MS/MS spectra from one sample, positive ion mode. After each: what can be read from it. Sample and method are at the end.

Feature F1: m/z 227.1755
mz=100.112 int=100 = C6H14N+
mz=227.176 int=51 = C12H23N2O2+ precursor
mz=209.166 int=34 = C12H21N2O+ (loss of H2O)
mz=79.054 int=7 = C6H7+
mz=119.086 int=7 = C9H11+
mz=123.080 int=7 = C8H11O+
mz=139.075 int=6 = C8H11O2+ (loss of C4H12N2)
mz=149.096 int=5 = C10H13O+ (loss of C2H10N2O)
mz=121.101 int=5 = C9H13+
mz=83.086 int=5 = C6H11+
mz=167.107 int=5 = C10H15O2+ (loss of C2H8N2)
mz=195.102 int=5
mz=107.086 int=5 = C8H11+
mz=95.086 int=4 = C7H11+
Composition C12H23N2O2+; not identified further. Eluted at 7.2 min.

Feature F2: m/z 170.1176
mz=86.097 int=100 = C5H12N+ (loss of C4H4O2)
mz=128.107 int=35 = C7H14NO+ (loss of C2H2O)
mz=170.118 int=12 = C9H16NO2+ precursor
Composition C9H16NO2+; not identified further. May be an in-source fragment. Eluted at 7.0 min.

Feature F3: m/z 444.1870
mz=281.102 int=100 = C14H17O6+
mz=193.050 int=93 = C10H9O4+
mz=409.142 int=41
mz=237.076 int=26 = C12H13O5+
mz=155.071 int=22 = C8H11O3+
mz=173.081 int=18 = C8H13O4+
mz=391.177 int=18
mz=349.129 int=17 = C18H21O7+ (loss of C2H9NO3)
mz=409.189 int=16
mz=381.192 int=16
mz=149.024 int=14 = C8H5O3+
mz=349.168 int=14
mz=359.148 int=13
mz=363.185 int=12
mz=331.155 int=12 = C19H23O5+
mz=303.122 int=12 = C17H19O5+
mz=377.161 int=11
mz=317.138 int=11 = C18H21O5+
mz=217.107 int=11 = C10H17O5+
mz=303.160 int=11 = C18H23O4+
mz=215.107 int=11 = C14H15O2+
mz=99.044 int=11 = C5H7O2+
mz=395.130 int=11
mz=111.044 int=11 = C6H7O2+
mz=377.122 int=10
mz=395.174 int=10
mz=203.106 int=9 = C13H15O2+
mz=123.081 int=9 = C8H11O+
mz=271.134 int=9
mz=289.108 int=9
mz=307.154 int=9 = C17H23O5+
mz=201.091 int=9 = C13H13O2+
mz=95.049 int=9 = C6H7O+
mz=257.119 int=8
mz=335.151 int=8
mz=153.055 int=8 = C8H9O3+
Likely formula C20H26O10 ([M+NH4]+, ion C20H30NO10+). Eluted at 6.9 min.

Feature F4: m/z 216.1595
mz=170.118 int=100 = C9H16NO2+ (loss of C2H6O)
mz=86.097 int=78 = C5H12N+
mz=128.107 int=57 = C7H14NO+ (*CN(CCCC)C(C)=O)
mz=174.149 int=12 = C9H20NO2+ (loss of C2H2O)
C11H21NO3, seen as [M+H]+; assigned to Ethyl 3-(N-butylacetamido)propionate, CCCCN(CCC(=O)OCC)C(C)=O. Likely class: Carboxylic acids and derivatives. Eluted at 7.1 min.
Possible structures for C11H21NO3 [M+H]+ (probability): Ethyl 3-(N-butylacetamido)propionate, CCCCN(CCC(=O)OCC)C(C)=O, p=0.96; none of these, p=0.04

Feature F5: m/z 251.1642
mz=83.049 int=100 = C5H7O+
mz=205.122 int=48
mz=177.091 int=48 = C11H13O2+ (loss of C4H10O)
mz=251.164 int=46 = C15H23O3+ precursor
mz=149.096 int=44 = C10H13O+
mz=233.154 int=41 = C15H21O2+ (loss of H2O)
mz=107.086 int=28 = C8H11+
mz=135.080 int=24 = C9H11O+
mz=97.005 int=22
mz=191.107 int=21 = C12H15O2+ (loss of C3H8O)
mz=177.127 int=20 = C12H17O+ (loss of C3H6O2)
mz=233.117 int=19
mz=93.070 int=19 = C7H9+
mz=99.044 int=18 = C5H7O2+
mz=173.096 int=18 = C12H13O+ (loss of C3H10O2)
mz=205.159 int=18 = C14H21O+ (loss of CH2O2)
mz=121.101 int=17 = C9H13+
mz=215.143 int=17 = C15H19O+ (loss of 2 H2O)
mz=145.101 int=17 = C11H13+
mz=109.065 int=17 = C7H9O+
mz=133.101 int=16 = C10H13+
mz=123.081 int=15 = C8H11O+
mz=159.117 int=14 = C12H15+ (loss of C3H8O3)
mz=119.086 int=13 = C9H11+
mz=105.070 int=13 = C8H9+
mz=163.112 int=13 = C11H15O+ (loss of C4H8O2)
mz=173.133 int=13 = C13H17+ (loss of C2H6O3)
mz=131.086 int=13 = C10H11+
mz=191.143 int=12 = C13H19O+ (loss of C2H4O2)
mz=191.071 int=12
mz=81.070 int=11 = C6H9+
mz=195.102 int=11 = C11H15O3+ (loss of C4H8)
mz=175.112 int=10 = C12H15O+ (loss of C3H8O2)
mz=187.148 int=10
mz=163.076 int=10 = C10H11O2+ (loss of C5H12O)
mz=193.124 int=10
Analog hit: Walleminone | C=C1CC(O)C(O)C(C)C(=O)CC2C1CC2(C)C | [M+H-H2O]+ | delta +15.9949 | +O. (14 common, 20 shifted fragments) Ion formula C15H23O3+. The link is tentative. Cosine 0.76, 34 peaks. Eluted at 7.0 min.

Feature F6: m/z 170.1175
mz=86.097 int=100 = C5H12N+ (loss of C4H4O2)
mz=128.107 int=35 = C7H14NO+ (loss of C2H2O)
mz=170.117 int=14 = C9H16NO2+ precursor
Composition C9H16NO2+; not identified further. May be an in-source fragment. Eluted at 7.1 min.

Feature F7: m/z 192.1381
mz=119.049 int=100 = C8H7O+ (loss of C4H11N)
mz=192.138 int=85 = C12H18NO+ precursor
mz=100.076 int=6 = C5H10NO+ (loss of C7H8)
mz=118.058 int=5
Composition C12H18NO+; not identified further. Likely class: Benzene and substituted derivatives. Eluted at 7.0 min.

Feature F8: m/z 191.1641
mz=115.112 int=100 = C7H15O+ (loss of C3H8O2)
mz=97.101 int=42 = C7H13+ (loss of C3H10O3)
mz=117.091 int=26 = C6H13O2+ (loss of C4H10O)
mz=173.154 int=8 = C10H21O2+ (loss of H2O)
mz=191.164 int=4 = C10H23O3+ precursor
Likely formula C10H22O3 ([M+H]+, ion C10H23O3+). Likely class: Organooxygen compounds. Eluted at 7.0 min.
Possible structures for C10H22O3 [M+H]+ (probability): 1-(1-butoxypropan-2-yloxy)propan-2-ol, CCCCOCC(C)OCC(C)O, p=0.22; none of these, p=0.78

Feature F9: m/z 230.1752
mz=198.149 int=100 = C11H20NO2+ (loss of CH4O)
mz=170.154 int=83 = C10H20NO+ (loss of C2H4O2)
mz=88.112 int=17 = C5H14N+
mz=230.175 int=6 = C12H24NO3+ precursor
mz=111.044 int=6 = C6H7O2+
mz=85.065 int=5 = C5H9O+
Likely formula C12H23NO3 ([M+H]+, ion C12H24NO3+). Likely class: Fatty Acyls. Eluted at 7.2 min.

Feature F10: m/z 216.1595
mz=170.118 int=100 = C9H16NO2+ (loss of C2H6O)
mz=86.097 int=95 = C5H12N+
mz=128.107 int=67 = C7H14NO+ (*CN(CCCC)C(C)=O)
mz=174.149 int=12 = C9H20NO2+ (loss of C2H2O)
C11H21NO3, seen as [M+H]+; assigned to Ethyl 3-(N-butylacetamido)propionate, CCCCN(CCC(=O)OCC)C(C)=O. Likely class: Carboxylic acids and derivatives. Eluted at 7.0 min.
Possible structures for C11H21NO3 [M+H]+ (probability): Ethyl 3-(N-butylacetamido)propionate, CCCCN(CCC(=O)OCC)C(C)=O, p=0.96; none of these, p=0.04

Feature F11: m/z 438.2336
mz=187.097 int=100 = C9H15O4+
mz=155.070 int=41 = C8H11O3+
mz=261.134 int=21 = C12H21O6+
mz=217.107 int=15 = C10H17O5+
mz=173.081 int=14 = C8H13O4+
mz=111.044 int=10 = C6H7O2+
mz=403.200 int=4
Likely formula C19H32O10 ([M+NH4]+, ion C19H36NO10+). Likely class: Carboxylic acids and derivatives. Eluted at 7.3 min.

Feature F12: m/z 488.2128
mz=281.102 int=100 = C14H17O6+
mz=453.176 int=62 = C22H29O10+ (loss of H2O + NH3)
mz=193.050 int=58 = C10H9O4+
mz=155.070 int=42 = C8H11O3+
mz=173.081 int=30 = C8H13O4+
mz=255.086 int=16 = C12H15O6+
mz=237.076 int=16 = C12H13O5+
mz=149.024 int=15 = C8H5O3+
mz=217.107 int=13 = C10H17O5+
mz=409.150 int=12 = C20H25O9+ (loss of C2H9NO2)
mz=111.044 int=8 = C6H7O2+
mz=343.140 int=8 = C16H23O8+
Likely formula C22H30O11 ([M+NH4]+, ion C22H34NO11+). Eluted at 6.9 min.

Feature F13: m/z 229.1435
mz=229.143 int=100 = C12H21O4+ precursor
mz=147.117 int=78 = C11H15+ (loss of CH6O4)
mz=165.128 int=38 = C11H17O+ (loss of CH2O2 + H2O)
mz=109.065 int=36 = C7H9O+
mz=111.044 int=32 = C6H7O2+
mz=81.070 int=26 = C6H9+
mz=123.117 int=21 = C9H15+
mz=105.070 int=19 = C8H9+
mz=175.112 int=19 = C12H15O+ (loss of 3 H2O)
mz=157.102 int=17 = C12H13+ (loss of H8O4)
mz=119.086 int=16 = C9H11+
mz=211.133 int=15 = C12H19O3+ (loss of H2O)
mz=143.071 int=14 = C7H11O3+ (loss of C5H10O)
mz=121.101 int=14 = C9H13+
mz=169.087 int=14 = C9H13O3+ (loss of C3H8O)
mz=115.076 int=13 = C6H11O2+
mz=95.049 int=13 = C6H7O+
mz=133.101 int=13 = C10H13+ (loss of C2H8O4)
mz=161.081 int=13 = C7H13O4+ (loss of C5H8)
mz=107.086 int=12 = C8H11+
mz=97.065 int=12 = C6H9O+
mz=91.054 int=11 = C7H7+
mz=179.107 int=11 = C11H15O2+ (loss of CH6O2)
mz=129.055 int=11 = C6H9O3+
mz=151.112 int=10 = C10H15O+ (loss of C2H6O3)
mz=95.086 int=10 = C7H11+
mz=193.123 int=10 = C12H17O2+ (loss of 2 H2O)
mz=83.049 int=9 = C5H7O+
mz=100.112 int=8
mz=137.096 int=8 = C9H13O+ (loss of C3H8O3)
mz=123.081 int=8 = C8H11O+
mz=93.070 int=8 = C7H9+
mz=127.075 int=7 = C7H11O2+
mz=109.101 int=7 = C8H13+
mz=139.112 int=6 = C9H15O+ (loss of C3H6O3)
mz=183.117 int=6
Composition C12H21O4+; not identified further. Eluted at 7.0 min.

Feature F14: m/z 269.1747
mz=83.049 int=100 = C5H7O+
mz=195.102 int=73 = C11H15O3+ (loss of C4H10O)
mz=233.154 int=34 = C15H21O2+ (loss of 2 H2O)
mz=177.091 int=30
mz=149.096 int=27 = C10H13O+
mz=251.164 int=25 = C15H23O3+ (loss of H2O)
mz=167.107 int=23 = C10H15O2+
mz=107.086 int=22 = C8H11+
mz=137.060 int=21 = C8H9O2+
mz=155.070 int=20 = C8H11O3+
mz=109.065 int=19 = C7H9O+
mz=205.158 int=14 = C14H21O+ (loss of CH2O2 + H2O)
mz=215.143 int=13 = C15H19O+ (loss of 3 H2O)
mz=193.122 int=13 = C12H17O2+ (loss of C3H8O2)
mz=135.080 int=13 = C9H11O+
mz=211.133 int=11 = C12H19O3+ (loss of C3H6O)
mz=101.060 int=10 = C5H9O2+
mz=81.070 int=9 = C6H9+
mz=121.101 int=9 = C9H13+
mz=269.175 int=8 = C15H25O4+ precursor
mz=175.112 int=7 = C12H15O+ (loss of C3H10O3)
mz=197.133 int=7 = C15H17+ (loss of H8O4)
mz=123.080 int=7 = C8H11O+
mz=187.148 int=7 = C14H19+ (loss of CH6O4)
mz=117.055 int=6 = C5H9O3+
mz=191.107 int=6 = C12H15O2+ (loss of C3H10O2)
mz=95.086 int=6 = C7H11+
mz=147.117 int=6 = C11H15+
mz=209.117 int=6 = C12H17O3+ (loss of C3H8O)
mz=133.101 int=6 = C10H13+
mz=105.070 int=6 = C8H9+
mz=173.133 int=6 = C13H17+ (loss of C2H8O4)
mz=111.044 int=6 = C6H7O2+
mz=131.086 int=6 = C10H11+
mz=127.076 int=6 = C7H11O2+
mz=145.101 int=5 = C11H13+
Likely formula C15H24O4 ([M+H]+, ion C15H25O4+). Eluted at 7.1 min.

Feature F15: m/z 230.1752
mz=195.138 int=100 = C12H19O2+ (loss of H2O + NH3)
mz=177.127 int=40 = C12H17O+ (loss of 2 H2O + NH3)
mz=137.096 int=36 = C9H13O+ (loss of C3H11NO2)
mz=121.101 int=27 = C9H13+
mz=149.133 int=23 = C11H17+ (loss of CH7NO3)
mz=213.149 int=11 = C12H21O3+ (loss of NH3)
mz=119.086 int=8 = C9H11+
mz=109.101 int=6 = C8H13+
mz=135.117 int=6 = C10H15+ (loss of C2H9NO3)
mz=111.080 int=6 = C7H11O+
mz=159.117 int=4 = C12H15+ (loss of H9NO3)
Likely formula C12H20O3 ([M+NH4]+, ion C12H24NO3+). Eluted at 7.0 min.

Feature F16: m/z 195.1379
mz=137.096 int=100 = C9H13O+ (loss of C3H6O)
mz=121.101 int=78 = C9H13+ (loss of C3H6O2)
mz=195.138 int=42 = C12H19O2+ precursor
mz=177.128 int=35 = C12H17O+ (loss of H2O)
mz=149.133 int=22 = C11H17+ (loss of CH2O2)
mz=119.086 int=21 = C9H11+ (loss of C3H8O2)
mz=135.117 int=18 = C10H15+ (loss of C2H4O2)
mz=107.086 int=16 = C8H11+ (loss of C4H8O2)
mz=93.070 int=16 = C7H9+
mz=111.081 int=13 = C7H11O+ (loss of C5H8O)
mz=159.117 int=13 = C12H15+ (loss of 2 H2O)
mz=109.101 int=12 = C8H13+ (loss of C4H6O2)
mz=85.065 int=9 = C5H9O+
mz=153.091 int=7 = C9H13O2+ (loss of C3H6)
mz=95.086 int=7 = C7H11+
mz=135.081 int=6 = C9H11O+ (loss of C3H8O)
mz=81.070 int=6 = C6H9+
mz=89.060 int=4
Composition C12H19O2+; not identified further. Eluted at 6.9 min.

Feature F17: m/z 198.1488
mz=170.154 int=100 = C10H20NO+ (loss of CO)
mz=198.149 int=22 = C11H20NO2+ precursor
mz=88.112 int=10 = C5H14N+
mz=85.065 int=5 = C5H9O+
mz=152.144 int=5 = C10H18N+ (loss of CH2O2)
Composition C11H20NO2+; not identified further. May be an in-source fragment. Eluted at 7.2 min.

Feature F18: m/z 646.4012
mz=99.044 int=100 = C5H7O2+
mz=89.060 int=67 = C4H9O2+
mz=133.086 int=55 = C6H13O3+
mz=99.081 int=17 = C6H11O+
mz=143.107 int=12 = C8H15O2+
mz=87.044 int=11 = C4H7O2+
mz=81.070 int=10 = C6H9+
mz=117.055 int=9 = C5H9O3+
mz=177.112 int=9 = C8H17O4+
mz=629.369 int=6
mz=187.133 int=5 = C10H19O3+
Likely formula C29H56O14 ([M+NH4]+, ion C29H60NO14+). Likely class: Carboxylic acids and derivatives. Eluted at 7.0 min.
Possible structures for C29H56O14 [M+NH4]+ (probability): C#CCOCCOCCOCCOCCOCCOCCOCCOCCOCCOCCOCCOCCOCCO, p=0.21; none of these, p=0.79

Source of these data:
Source given for the study: environmental samples
Mass spectrometer: Q Exactive
Study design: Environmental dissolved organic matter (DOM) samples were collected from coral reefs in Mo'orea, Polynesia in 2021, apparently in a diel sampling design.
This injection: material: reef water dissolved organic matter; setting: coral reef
Dataset: Moorea2021 Diel PearlJam Recharge
